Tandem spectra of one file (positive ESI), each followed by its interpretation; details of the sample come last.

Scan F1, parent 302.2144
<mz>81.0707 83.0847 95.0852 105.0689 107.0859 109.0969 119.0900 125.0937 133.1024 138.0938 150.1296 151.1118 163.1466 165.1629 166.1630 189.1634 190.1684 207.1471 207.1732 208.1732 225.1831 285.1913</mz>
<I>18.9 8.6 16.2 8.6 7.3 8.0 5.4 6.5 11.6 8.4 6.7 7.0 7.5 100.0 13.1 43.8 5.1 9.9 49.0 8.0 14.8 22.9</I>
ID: Ion formula C16H32NO2S+; adduct and structure open. Estimated probability 0.97. tR 221 s.
Fragment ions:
  225.1831: C14H25O2+ (C2H7NS lost)
  207.1732: C14H23O+ (C2H9NOS lost)
  189.1634: C14H21+
  165.1629: C12H21+
  163.1466: C12H19+
  151.1118: C10H15O+
  107.0859: C8H11+
  105.0689: C8H9+
  95.0852: C7H11+
  83.0847: C6H11+

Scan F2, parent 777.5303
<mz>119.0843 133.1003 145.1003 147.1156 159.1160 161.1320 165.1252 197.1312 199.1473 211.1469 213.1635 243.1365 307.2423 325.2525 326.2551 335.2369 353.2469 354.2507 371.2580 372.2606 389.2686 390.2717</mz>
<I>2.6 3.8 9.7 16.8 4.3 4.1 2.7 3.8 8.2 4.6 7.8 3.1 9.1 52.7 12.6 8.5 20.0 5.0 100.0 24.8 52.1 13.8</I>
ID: Ion formula C48H73O8+; adduct and structure open. Estimated probability 1.00. tR 240 s.
Fragment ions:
  389.2686: C24H37O4+
  371.2580: C24H35O3+
  353.2469: C24H33O2+
  335.2369: C24H31O+
  325.2525: C23H33O+
  307.2423: C23H31+
  213.1635: C16H21+
  211.1469: C16H19+
  199.1473: C15H19+
  161.1320: C12H17+
  159.1160: C12H15+
  147.1156: C11H15+
  145.1003: C11H13+

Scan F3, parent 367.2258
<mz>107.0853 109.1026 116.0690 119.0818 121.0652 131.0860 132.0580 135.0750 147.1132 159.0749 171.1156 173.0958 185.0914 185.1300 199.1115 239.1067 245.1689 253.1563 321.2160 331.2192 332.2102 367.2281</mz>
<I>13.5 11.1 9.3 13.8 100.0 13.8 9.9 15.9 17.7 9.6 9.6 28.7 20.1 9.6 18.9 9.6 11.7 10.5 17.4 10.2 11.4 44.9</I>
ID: Ion formula C24H31O3+; adduct and structure open. Estimated probability 0.92. tR 209 s.
Fragment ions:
  367.2281: C24H31O3+ precursor
  332.2102: C24H28O+•
  253.1563: C18H21O+
  239.1067: C16H15O2+
  199.1115: C14H15O+
  173.0958: C12H13O+
  171.1156: C13H15+
  131.0860: C10H11+
  121.0652: C8H9O+
  107.0853: C8H11+

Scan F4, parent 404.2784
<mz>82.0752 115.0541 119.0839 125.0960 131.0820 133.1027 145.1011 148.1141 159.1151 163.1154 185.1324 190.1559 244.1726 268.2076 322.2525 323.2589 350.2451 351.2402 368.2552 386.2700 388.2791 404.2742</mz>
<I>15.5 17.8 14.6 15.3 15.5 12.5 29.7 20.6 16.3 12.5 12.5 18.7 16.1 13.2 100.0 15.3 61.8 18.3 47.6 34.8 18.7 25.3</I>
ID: Likely formula C24H37NO4 ([M+H]+, ion C24H38NO4+). Estimated probability 0.85. tR 222 s.
Fragment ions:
  404.2742: C24H38NO4+ precursor
  386.2700: C24H36NO3+ (H2O lost)
  368.2552: C24H34NO2+ (2 H2O lost)
  351.2402: C20H33NO4+•
  350.2451: C24H32NO+ (3 H2O lost)
  322.2525: C23H32N+ (CH6O4 lost)
  185.1324: C14H17+
  145.1011: C11H13+
  125.0960: C8H13O+
  115.0541: C9H7+
Ranked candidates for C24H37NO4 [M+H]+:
  CC(CCC#N)C1CCC2C3C(=O)C(O)C4CC(O)CCC4(C)C3CC(O)C12C (in silico) (0.14)
  CC(CCC#N)C1CCC2C3C(O)CC4CC(O)CCC4(C)C3C(O)C(=O)C12C (in silico) (0.04)
  CC(CCC(=O)O)C1CCC2C3CCC4CC(=O)CCC4(C)C3CC(=O)NC12C (0.04)
  not listed (0.78)

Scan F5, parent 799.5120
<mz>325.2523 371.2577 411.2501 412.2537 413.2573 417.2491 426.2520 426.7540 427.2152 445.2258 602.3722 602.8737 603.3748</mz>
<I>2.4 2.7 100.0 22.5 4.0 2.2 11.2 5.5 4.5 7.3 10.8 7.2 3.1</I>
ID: Ion formula C48H72NaO8+; adduct and structure open. Class: Steroids and steroid derivatives. Estimated probability 0.99. tR 239 s.

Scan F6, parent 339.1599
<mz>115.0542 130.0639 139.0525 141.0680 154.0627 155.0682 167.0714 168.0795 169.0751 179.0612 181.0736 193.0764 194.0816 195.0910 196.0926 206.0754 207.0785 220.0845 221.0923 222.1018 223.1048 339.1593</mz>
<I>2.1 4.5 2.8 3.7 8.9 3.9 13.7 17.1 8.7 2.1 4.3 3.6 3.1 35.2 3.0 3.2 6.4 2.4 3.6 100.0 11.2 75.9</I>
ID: Likely formula C22H18N4 ([M+H]+, ion C22H19N4+). Estimated probability 0.98. tR 227 s.
Fragment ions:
  222.1018: C14H12N3+
  195.0910: C13H11N2+
  169.0751: C11H9N2+
  168.0795: C12H10N+
  167.0714: C12H9N+•
  130.0639: C9H8N+
Ranked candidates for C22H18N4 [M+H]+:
  2,5-bis(3-indolylmethyl)pyrazine, c1ccc2c(Cc3cnc(Cc4c[nH]c5ccccc45)cn3)c[nH]c2c1 (0.45)
  not listed (0.55)

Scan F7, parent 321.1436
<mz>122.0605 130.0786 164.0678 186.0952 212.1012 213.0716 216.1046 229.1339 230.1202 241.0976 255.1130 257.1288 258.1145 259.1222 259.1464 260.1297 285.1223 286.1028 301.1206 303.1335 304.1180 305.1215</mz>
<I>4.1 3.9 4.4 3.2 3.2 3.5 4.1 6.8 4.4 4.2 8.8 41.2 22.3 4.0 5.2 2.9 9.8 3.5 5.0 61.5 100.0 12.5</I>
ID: Ion formula C16H21N2O5+; adduct and structure open. Estimated probability 1.00. tR 162 s.
Fragment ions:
  304.1180: C16H18NO5+ (NH3 lost)
  303.1335: C16H19N2O4+ (H2O lost)
  285.1223: C16H17N2O3+ (2 H2O lost)
  257.1288: C15H17N2O2+ (CH2O2 + H2O lost)
  255.1130: C15H15N2O2+ (CH6O3 lost)
  241.0976: C14H13N2O2+ (C2H8O3 lost)
  229.1339: C14H17N2O+ (C2H4O4 lost)
  122.0605: C7H8NO+

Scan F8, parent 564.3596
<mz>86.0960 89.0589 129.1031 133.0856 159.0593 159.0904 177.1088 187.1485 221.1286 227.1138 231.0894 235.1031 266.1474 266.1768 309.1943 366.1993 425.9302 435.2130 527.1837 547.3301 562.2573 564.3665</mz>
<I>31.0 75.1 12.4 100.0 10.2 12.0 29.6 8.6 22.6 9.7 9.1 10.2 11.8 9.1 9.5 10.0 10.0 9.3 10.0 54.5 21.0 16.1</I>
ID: Ion formula C24H54NO13+; adduct and structure open. Estimated probability 0.91. tR 154 s.
Fragment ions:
  547.3301: C24H51O13+ (NH3 lost)
  187.1485: C14H19+
  133.0856: C6H13O3+
  89.0589: C4H9O2+

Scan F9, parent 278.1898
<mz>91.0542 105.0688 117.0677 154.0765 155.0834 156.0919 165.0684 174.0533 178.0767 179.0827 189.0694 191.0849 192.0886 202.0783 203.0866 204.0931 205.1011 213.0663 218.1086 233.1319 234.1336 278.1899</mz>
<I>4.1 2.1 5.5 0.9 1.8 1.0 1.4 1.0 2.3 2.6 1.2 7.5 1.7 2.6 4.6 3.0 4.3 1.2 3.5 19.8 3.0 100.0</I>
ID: Ion formula C20H24N+; adduct and structure open. Estimated probability 1.00. tR 188 s.
Fragment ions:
  278.1899: C20H24N+ precursor
  233.1319: C18H17+ (C2H7N lost)
  218.1086: C17H14+•
  205.1011: C16H13+ (C4H11N lost)
  204.0931: C16H12+•
  191.0849: C15H11+ (C5H13N lost)
  178.0767: C14H10+•
  165.0684: C13H9+
  105.0688: C8H9+
  91.0542: C7H7+

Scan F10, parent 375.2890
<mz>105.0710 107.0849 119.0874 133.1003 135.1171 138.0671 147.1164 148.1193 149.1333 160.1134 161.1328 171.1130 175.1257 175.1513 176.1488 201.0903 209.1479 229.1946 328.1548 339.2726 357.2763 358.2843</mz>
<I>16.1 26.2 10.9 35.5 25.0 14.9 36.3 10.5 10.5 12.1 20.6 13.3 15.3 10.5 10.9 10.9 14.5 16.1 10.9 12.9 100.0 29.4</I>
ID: Ion formula C24H39O3+; adduct and structure open. Class: Steroids and steroid derivatives. Estimated probability 1.00. tR 232 s.
Fragment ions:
  358.2843: C24H38O2+•
  357.2763: C24H37O2+ (H2O lost)
  229.1946: C17H25+
  201.0903: C13H13O2+
  161.1328: C12H17+
  147.1164: C11H15+
  138.0671: C8H10O2+•
  135.1171: C10H15+
  133.1003: C10H13+
  107.0849: C8H11+

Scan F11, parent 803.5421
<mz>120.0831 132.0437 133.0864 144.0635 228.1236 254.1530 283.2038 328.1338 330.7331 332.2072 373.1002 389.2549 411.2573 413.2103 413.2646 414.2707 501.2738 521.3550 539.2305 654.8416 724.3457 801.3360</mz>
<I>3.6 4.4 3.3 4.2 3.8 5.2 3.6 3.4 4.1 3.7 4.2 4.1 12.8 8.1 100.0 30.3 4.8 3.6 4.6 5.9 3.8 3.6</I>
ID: Ion formula C48H76NaO8+; adduct and structure open. Estimated probability 0.99. tR 236 s.
Fragment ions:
  413.2103: C28H29O3+

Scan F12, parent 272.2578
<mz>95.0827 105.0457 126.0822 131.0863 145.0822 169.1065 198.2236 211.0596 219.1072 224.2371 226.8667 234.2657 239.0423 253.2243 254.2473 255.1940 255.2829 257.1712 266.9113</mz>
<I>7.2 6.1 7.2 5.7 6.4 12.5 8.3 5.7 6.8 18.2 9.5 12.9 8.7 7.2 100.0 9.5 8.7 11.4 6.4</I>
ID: Ion formula C16H34NO2+; adduct and structure open. Estimated probability 0.97. tR 228 s.
Fragment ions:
  254.2473: C16H32NO+ (H2O lost)
  224.2371: C15H30N+ (CH4O2 lost)

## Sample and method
Organism or sample type: Homo sapiens
Acquired on: maXis
Clinical group: healthy
Method: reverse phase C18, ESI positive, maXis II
Extract: methanol-water (1:1)
Material: feces
Title: twin study
Repository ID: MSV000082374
